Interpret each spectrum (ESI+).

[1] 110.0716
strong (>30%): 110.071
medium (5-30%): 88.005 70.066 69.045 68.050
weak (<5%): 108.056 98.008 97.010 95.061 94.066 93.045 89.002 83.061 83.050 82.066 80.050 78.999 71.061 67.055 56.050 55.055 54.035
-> Composition C5H8N3+; not identified further. Estimated probability 1.00. It comes off at 320 s.
Annotated peaks: 55.055 C4H7+ loss of CHN3; 56.050 C3H6N+ loss of C2H2N2; 68.050 C4H6N+ loss of CH2N2; 69.045 C3H5N2+ loss of C2H3N; 70.066 C4H8N+ loss of CN2; 71.061 C3H7N2+ loss of C2HN; 83.061 C4H7N2+ loss of HCN; 93.045 C5H5N2+ loss of NH3

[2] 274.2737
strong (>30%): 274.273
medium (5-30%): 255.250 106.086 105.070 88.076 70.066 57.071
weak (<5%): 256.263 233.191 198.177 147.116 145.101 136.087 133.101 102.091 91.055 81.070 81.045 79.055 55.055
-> Composition C16H36NO2+; not identified further. Estimated probability 1.00. It comes off at 324 s.
Annotated peaks: 55.055 C4H7+; 57.071 C4H9+; 79.055 C6H7+; 81.070 C6H9+; 256.263 C16H34NO+ loss of H2O; 274.273 C16H36NO2+ precursor

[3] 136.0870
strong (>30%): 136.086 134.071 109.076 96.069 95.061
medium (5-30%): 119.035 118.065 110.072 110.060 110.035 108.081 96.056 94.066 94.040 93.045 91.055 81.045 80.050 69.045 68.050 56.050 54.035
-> Composition C7H10N3+; not identified further. Estimated probability 0.97. It comes off at 321 s.
Annotated peaks: 54.035 C3H4N+ loss of C4H6N2; 56.050 C3H6N+ loss of C4H4N2; 68.050 C4H6N+ loss of C3H4N2; 69.045 C3H5N2+ loss of C4H5N; 80.050 C5H6N+ loss of C2H4N2; 81.045 C4H5N2+ loss of C3H5N; 93.045 C5H5N2+ loss of C2H5N; 94.040 C4H4N3+ loss of C3H6; 94.066 C6H8N+ loss of CH2N2; 95.061 C5H7N2+ loss of C2H3N; 96.056 C4H6N3+ loss of C3H4; 109.076 C6H9N2+ loss of HCN; 110.072 C5H8N3+ loss of C2H2; 136.086 C7H10N3+ precursor

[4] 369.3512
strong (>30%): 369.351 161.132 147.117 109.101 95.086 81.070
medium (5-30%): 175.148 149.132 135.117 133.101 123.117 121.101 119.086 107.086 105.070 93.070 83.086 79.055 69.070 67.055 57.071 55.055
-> Composition C27H45+; not identified further. Class: Steroids and steroid derivatives. Estimated probability 1.00. It comes off at 324 s.
Chance of each structure: Cholestan-3-One, CC(C)CCCC(C)C1CCC2C3CCC4CC(=O)CCC4(C)C3CCC12C as [M+H-H2O]+, p=0.18; 5-beta-cholestan-3-beta,6-beta-diol, CC(C)CCCC(C)C1CCC2C3CC(O)C4CC(O)CCC4(C)C3CCC12C as [M+H-2H2O]+, p=0.07; 5beta-cholestane-3alpha,7alpha-diol, CC(C)CCCC(C)C1CCC2C3C(O)CC4CC(O)CCC4(C)C3CCC12C as [M+H-2H2O]+, p=0.06; 5alpha-Hydroxycholesterol, CC(C)CCCC(C)C1CCC2C3CCC4(O)CC(O)CCC4(C)C3CCC12C as [M+H-2H2O]+, p=0.06; CC(C)CCCC(C)C1CCC2C3CCC4CC(O)CC(O)C4(C)C3CCC12C as [M+H-2H2O]+, p=0.05; not listed, p=0.58
Annotated peaks: 55.055 C4H7+; 57.071 C4H9+; 67.055 C5H7+; 69.070 C5H9+; 79.055 C6H7+; 81.070 C6H9+; 83.086 C6H11+; 93.070 C7H9+; 95.086 C7H11+; 105.070 C8H9+; 107.086 C8H11+; 109.101 C8H13+; 119.086 C9H11+; 121.101 C9H13+; 123.117 C9H15+; 133.101 C10H13+; 135.117 C10H15+; 147.117 C11H15+; 149.132 C11H17+; 161.132 C12H17+; 175.148 C13H19+; 369.351 C27H45+ precursor

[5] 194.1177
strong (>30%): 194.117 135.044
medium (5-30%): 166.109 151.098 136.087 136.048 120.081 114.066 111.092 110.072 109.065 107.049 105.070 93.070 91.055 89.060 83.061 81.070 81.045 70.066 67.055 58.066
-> Composition C11H16NO2+; not identified further. Estimated probability 0.99. It comes off at 321 s.
Annotated peaks: 58.066 C3H8N+; 67.055 C5H7+; 70.066 C4H8N+; 81.070 C6H9+; 91.055 C7H7+; 93.070 C7H9+; 105.070 C8H9+ loss of C3H7NO2; 107.049 C7H7O+ loss of C4H9NO; 109.065 C7H9O+ loss of C4H7NO; 120.081 C8H10N+ loss of C3H6O2; 135.044 C8H7O2+ loss of C3H9N; 194.117 C11H16NO2+ precursor

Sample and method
Instrument: Q Exactive Plus
Sample: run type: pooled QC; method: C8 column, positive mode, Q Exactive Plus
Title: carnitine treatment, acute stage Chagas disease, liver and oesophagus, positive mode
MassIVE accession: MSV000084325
